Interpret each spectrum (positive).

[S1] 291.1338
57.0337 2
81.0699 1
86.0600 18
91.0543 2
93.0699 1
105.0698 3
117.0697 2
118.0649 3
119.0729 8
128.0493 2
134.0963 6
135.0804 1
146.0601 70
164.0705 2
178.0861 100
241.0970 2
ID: Fragment formulas: 178.0861 C10H12NO2+, 146.0601 C9H8NO+. Ion C15H19N2O4+, likely [M+H]+ of C15H18N2O4; structure open. Likely class: Carboxylic acids and derivatives. Confidence 0.93. RT 185 s.

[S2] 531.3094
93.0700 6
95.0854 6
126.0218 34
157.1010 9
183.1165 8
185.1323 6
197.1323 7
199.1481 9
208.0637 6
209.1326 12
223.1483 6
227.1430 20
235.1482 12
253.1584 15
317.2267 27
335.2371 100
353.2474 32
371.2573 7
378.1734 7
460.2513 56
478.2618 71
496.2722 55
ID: Peaks explained: 496.2722 C26H42NO6S+, 478.2618 C26H40NO5S+, 460.2513 C26H38NO4S+, 227.1430 C16H19O+, 199.1481 C15H19+, 126.0218 C2H8NO3S+. Ion C26H47N2O7S+, likely [M+NH4]+ of C26H43NO7S; structure open. Likely class: Steroids and steroid derivatives. Confidence 0.97. RT 174 s.
Candidates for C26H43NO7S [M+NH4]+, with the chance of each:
- 7-oxo-taurodeoxycholate, CC(CCC(=O)NCCS(=O)(=O)O)C1CCC2C3C(=O)CC4CC(O)CCC4(C)C3CC(O)C12C, p=44%
- not listed, p=56%

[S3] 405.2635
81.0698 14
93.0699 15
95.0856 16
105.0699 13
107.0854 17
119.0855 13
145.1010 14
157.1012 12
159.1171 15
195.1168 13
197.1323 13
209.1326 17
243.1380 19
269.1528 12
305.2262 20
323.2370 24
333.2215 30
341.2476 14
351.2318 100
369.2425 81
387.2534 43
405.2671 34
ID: Peaks explained: 387.2534 C24H35O4+, 369.2425 C24H33O3+, 351.2318 C24H31O2+. Ion C24H37O5+, likely [M+H]+ of C24H36O5; structure open. Likely class: Steroids and steroid derivatives. Confidence 0.84. RT 185 s.
Candidates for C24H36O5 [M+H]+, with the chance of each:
- 12alpha-hydroxy-3,7-diketocholanic acid, CC(CCC(=O)O)C1CCC2C3C(=O)CC4CC(=O)CCC4(C)C3CC(O)C12C, p=15%
- 3alpha,12alpha-Dihydroxy-6-oxo-5beta-chol-7-en-24-oic Acid, CC(CCC(=O)O)C1CCC2C3=CC(=O)C4CC(O)CCC4(C)C3CC(O)C21C, p=9%
- 6,7-diketolithocholic acid, CC(CCC(=O)O)C1CCC2C3C(=O)C(=O)C4CC(O)CCC4(C)C3CCC12C, p=4%
- 3alpha-Hydroxy-1,7-dioxo-5beta-cholan-24-oic Acid, CC(CCC(=O)O)C1CCC2C3C(=O)CC4CC(O)CC(=O)C4(C)C3CCC12C, p=4%
- 2beta,3beta-Dihydroxy-6-oxo-5alpha-chol-7-en-24-oic acid, CC(CCC(=O)O)C1CCC2C3=CC(=O)C4CC(O)C(O)CC4(C)C3CCC21C, p=3%
- not listed, p=65%

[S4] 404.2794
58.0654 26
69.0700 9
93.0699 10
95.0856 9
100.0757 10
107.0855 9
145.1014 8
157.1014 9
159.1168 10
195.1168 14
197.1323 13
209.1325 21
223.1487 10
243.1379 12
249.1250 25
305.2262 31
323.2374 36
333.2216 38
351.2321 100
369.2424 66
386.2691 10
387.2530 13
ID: Fragment formulas: 369.2424 C24H33O3+, 351.2321 C24H31O2+, 333.2216 C24H29O+, 323.2374 C23H31O+. Ion formula C24H38NO4+; adduct and structure open. Likely class: Steroids and steroid derivatives. Confidence 1.00. RT 178 s.

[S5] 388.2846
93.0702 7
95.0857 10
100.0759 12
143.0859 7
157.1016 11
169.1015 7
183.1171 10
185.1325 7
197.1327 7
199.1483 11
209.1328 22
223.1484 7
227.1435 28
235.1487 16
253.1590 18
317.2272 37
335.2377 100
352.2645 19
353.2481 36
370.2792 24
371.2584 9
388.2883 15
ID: Ion formula C24H38NO3+; adduct and structure open. Likely class: Steroids and steroid derivatives. Confidence 1.00. RT 183 s.

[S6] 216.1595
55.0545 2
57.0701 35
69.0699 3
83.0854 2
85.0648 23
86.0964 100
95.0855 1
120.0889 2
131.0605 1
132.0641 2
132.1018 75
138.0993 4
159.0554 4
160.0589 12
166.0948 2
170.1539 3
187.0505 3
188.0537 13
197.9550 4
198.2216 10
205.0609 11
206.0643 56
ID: Ion C11H22NO3+, likely [M+H]+ of C11H21NO3; structure open. Likely class: Carboxylic acids and derivatives. Confidence 0.94. RT 180 s.

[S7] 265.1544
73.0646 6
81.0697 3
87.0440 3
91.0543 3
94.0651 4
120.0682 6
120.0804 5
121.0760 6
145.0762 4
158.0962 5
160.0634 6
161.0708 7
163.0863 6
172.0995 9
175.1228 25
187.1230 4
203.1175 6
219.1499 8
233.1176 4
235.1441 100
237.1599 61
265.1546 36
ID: Fragment formulas: 237.1599 C13H21N2O2+, 235.1441 C13H19N2O2+, 219.1499 C13H19N2O+, 175.1228 C11H15N2+, 163.0863 C9H11N2O+, 161.0708 C9H9N2O+. Ion C14H21N2O3+, likely [M+H]+ of C14H20N2O3; structure open. Confidence 0.73. RT 178 s.

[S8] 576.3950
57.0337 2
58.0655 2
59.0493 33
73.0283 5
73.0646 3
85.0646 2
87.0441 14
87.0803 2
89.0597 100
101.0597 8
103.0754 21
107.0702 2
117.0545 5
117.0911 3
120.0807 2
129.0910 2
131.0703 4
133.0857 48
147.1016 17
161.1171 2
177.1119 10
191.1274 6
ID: Ion C26H58NO12+, likely [M+NH4]+ of C26H54O12; structure open. Likely class: Organooxygen compounds. Confidence 0.98. RT 174 s.
Candidates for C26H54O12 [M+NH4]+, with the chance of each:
- COCCOCCOCCOCCOCCOCCOCCOCCOCCOCCOCCOC(C)C, p=21%
- CCCOCCOCCOCCOCCOCCOCCOCCOCCOCCOCCOCCOC, p=9%
- CCCOCCOCCOCCOCC(COCCOCCOCCOC)OCCOCCOCCOC, p=4%
- not listed, p=66%

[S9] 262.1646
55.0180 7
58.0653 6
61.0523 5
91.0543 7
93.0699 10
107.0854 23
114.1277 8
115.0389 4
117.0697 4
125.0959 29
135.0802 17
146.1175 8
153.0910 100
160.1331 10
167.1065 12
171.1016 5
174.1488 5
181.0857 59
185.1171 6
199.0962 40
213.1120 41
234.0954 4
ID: Fragments: 213.1120 C11H17O4+, 199.0962 C10H15O4+, 181.0857 C10H13O3+, 153.0910 C9H13O2+, 125.0959 C8H13O+, 107.0854 C8H11+. Ion C12H24NO5+, likely [M+NH4]+ of C12H20O5; structure open. Confidence 0.97. RT 186 s.
Candidates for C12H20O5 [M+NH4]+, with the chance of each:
- dimethyl 4-oxodecanedioate, COC(=O)CCCCCC(=O)CCC(=O)OC, p=42%
- dimethyl 5-oxodecanedioate, COC(=O)CCCCC(=O)CCCC(=O)OC, p=4%
- not listed, p=54%

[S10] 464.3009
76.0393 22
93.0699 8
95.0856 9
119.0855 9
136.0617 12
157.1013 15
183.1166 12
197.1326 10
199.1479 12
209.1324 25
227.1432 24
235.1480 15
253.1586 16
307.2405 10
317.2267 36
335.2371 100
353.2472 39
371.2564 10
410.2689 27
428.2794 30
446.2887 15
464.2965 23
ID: Assigned ions: 428.2794 C26H38NO4+, 353.2472 C24H33O2+, 335.2371 C24H31O+, 317.2267 C24H29+. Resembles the [M+H]+ spectrum of glycocholic acid (CC(CCC(=O)NCC(=O)O)C1CCC2C3C(O)CC4CC(O)CCC4(C)C3CC(O)C12C, m/z 466.3163); the precursor differs by -H2. Ion C26H42NO6+, neutral C26H41NO6. Reads as two fewer hydrogens (one more ring or double bond). The link is tentative. RT 176 s.

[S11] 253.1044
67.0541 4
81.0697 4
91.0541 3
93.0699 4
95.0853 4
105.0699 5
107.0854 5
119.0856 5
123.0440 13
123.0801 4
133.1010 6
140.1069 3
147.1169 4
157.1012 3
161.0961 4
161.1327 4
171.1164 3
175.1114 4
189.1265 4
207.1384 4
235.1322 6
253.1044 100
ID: Ion C11H18NaO5+, likely [M+Na]+ of C11H18O5; structure open. Another ion of the same compound would help confirm this. Confidence 0.92. RT 177 s.

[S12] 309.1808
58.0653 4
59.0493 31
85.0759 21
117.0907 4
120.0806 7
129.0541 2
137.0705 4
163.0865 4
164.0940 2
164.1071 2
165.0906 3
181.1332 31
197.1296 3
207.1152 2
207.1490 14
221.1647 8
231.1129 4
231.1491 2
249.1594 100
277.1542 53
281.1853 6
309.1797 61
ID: Ion C16H25N2O4+, likely [M+H]+ of C16H24N2O4; structure open. Confidence 0.73. RT 174 s.

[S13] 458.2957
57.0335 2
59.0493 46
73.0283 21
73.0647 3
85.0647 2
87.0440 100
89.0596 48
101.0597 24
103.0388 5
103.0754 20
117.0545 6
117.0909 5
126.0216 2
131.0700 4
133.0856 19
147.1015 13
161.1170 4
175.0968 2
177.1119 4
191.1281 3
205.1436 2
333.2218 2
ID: Fragment formulas: 89.0596 C4H9O2+, 87.0440 C4H7O2+. Ion C20H44NO10+, likely [M+NH4]+ of C20H40O10; structure open. Confidence 0.95. RT 173 s.
Candidates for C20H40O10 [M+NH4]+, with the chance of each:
- CCOC(=O)CCOCCOCCOCCOCCOCCOCCOCCOC, p=23%
- CCOCCOCCOCCOCCOCCOCCOCCOCCC(=O)OC, p=14%
- not listed, p=63%

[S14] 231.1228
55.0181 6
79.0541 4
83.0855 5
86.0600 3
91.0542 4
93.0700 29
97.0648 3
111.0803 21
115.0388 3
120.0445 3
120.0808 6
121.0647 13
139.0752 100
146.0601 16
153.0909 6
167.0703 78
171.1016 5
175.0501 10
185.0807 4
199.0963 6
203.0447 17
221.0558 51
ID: Fragments: 167.0703 C9H11O3+, 139.0752 C8H11O2+, 111.0803 C7H11O+, 93.0700 C7H9+. Ion C11H19O5+, likely [M+H]+ of C11H18O5; structure open. Confidence 0.99. RT 177 s.
Candidates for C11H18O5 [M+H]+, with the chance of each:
- dimethyl 4-oxononanedioate, COC(=O)CCCCC(=O)CCC(=O)OC, p=33%
- dimethyl (2R,5R)-2,5-dimethyl-4-oxoheptanedioate, COC(=O)CC(C)C(=O)CC(C)C(=O)OC, p=5%
- not listed, p=62%

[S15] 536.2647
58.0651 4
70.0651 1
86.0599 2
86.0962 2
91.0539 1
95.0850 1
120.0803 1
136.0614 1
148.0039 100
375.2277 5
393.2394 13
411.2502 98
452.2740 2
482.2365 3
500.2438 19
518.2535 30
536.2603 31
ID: Level 2: C26H43NO7S | [M+Na]+ | CC(CCC(=O)NCCS(=O)(=O)O)C1CCC2C3C(O)CC4CC(=O)CCC4(C)C3CC(O)C12C No standard was run, so an isomer is possible. RT 176 s.

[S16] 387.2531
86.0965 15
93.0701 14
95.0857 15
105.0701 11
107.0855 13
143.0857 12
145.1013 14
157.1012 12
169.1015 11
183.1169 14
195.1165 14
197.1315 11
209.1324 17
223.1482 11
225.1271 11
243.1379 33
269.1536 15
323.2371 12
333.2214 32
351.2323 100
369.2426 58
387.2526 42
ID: Main product ions: 369.2426 C24H33O3+, 351.2323 C24H31O2+, 333.2214 C24H29O+, 269.1536 C18H21O2+, 243.1379 C16H19O2+, 209.1324 C16H17+. Precursor ion composition C24H35O4+; no structure assigned. RT 184 s.

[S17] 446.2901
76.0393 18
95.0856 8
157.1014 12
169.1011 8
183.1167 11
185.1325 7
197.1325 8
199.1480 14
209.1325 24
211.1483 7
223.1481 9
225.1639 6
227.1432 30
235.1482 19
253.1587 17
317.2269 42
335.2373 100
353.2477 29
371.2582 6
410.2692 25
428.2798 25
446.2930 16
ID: Fragments: 335.2373 C24H31O+, 317.2269 C24H29+, 227.1432 C16H19O+. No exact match. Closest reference: glycocholic acid, CC(CCC(=O)NCC(=O)O)C1CCC2C3C(O)CC4CC(O)CCC4(C)C3CC(O)C12C ([M+H-H2O]+ 448.3057), shifted by -2.0157 (-H2). That gives C26H40NO5+. Treat the relationship as a lead only. RT 181 s.

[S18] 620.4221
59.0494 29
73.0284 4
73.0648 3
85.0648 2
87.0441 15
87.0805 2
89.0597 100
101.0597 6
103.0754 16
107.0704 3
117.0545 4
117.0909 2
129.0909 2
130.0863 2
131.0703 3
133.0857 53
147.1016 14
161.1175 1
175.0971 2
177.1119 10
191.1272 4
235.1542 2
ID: Peaks explained: 133.0857 C6H13O3+, 89.0597 C4H9O2+, 59.0494 C3H7O+. Ion C28H62NO13+, likely [M+NH4]+ of C28H58O13; structure open. Likely class: Organooxygen compounds. Confidence 0.96. RT 175 s.

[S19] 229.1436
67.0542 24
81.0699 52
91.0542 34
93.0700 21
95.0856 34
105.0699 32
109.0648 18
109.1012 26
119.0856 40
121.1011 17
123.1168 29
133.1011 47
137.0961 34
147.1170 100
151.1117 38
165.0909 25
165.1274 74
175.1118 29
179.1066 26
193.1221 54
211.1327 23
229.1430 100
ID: Peaks explained: 165.1274 C11H17O+, 147.1170 C11H15+. C12H20O4, [M+H]+: FA 12:2;O2 or an isomer (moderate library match). Compound class: fatty acid. RT 183 s.

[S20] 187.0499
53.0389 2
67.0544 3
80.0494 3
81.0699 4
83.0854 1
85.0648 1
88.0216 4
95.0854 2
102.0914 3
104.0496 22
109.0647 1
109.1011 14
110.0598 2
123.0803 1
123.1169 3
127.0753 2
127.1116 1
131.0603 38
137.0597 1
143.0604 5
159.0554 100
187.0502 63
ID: Assigned ions: 159.0554 C9H7N2O+, 131.0603 C8H7N2+. Ion formula C10H7N2O2+; adduct and structure open. May be an in-source fragment. Confidence 0.92. RT 183 s.

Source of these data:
Source given for the study: community of organisms
Mass spectrometer: Q Exactive Plus
Preparation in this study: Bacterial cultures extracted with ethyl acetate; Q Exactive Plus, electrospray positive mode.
Sample: method: Q Exactive Plus, positive ESI; material: bacterial culture extract from marine coral isolate; extract: ethyl acetate
Data set: 18 Bacterial Strains 03092020
Accession: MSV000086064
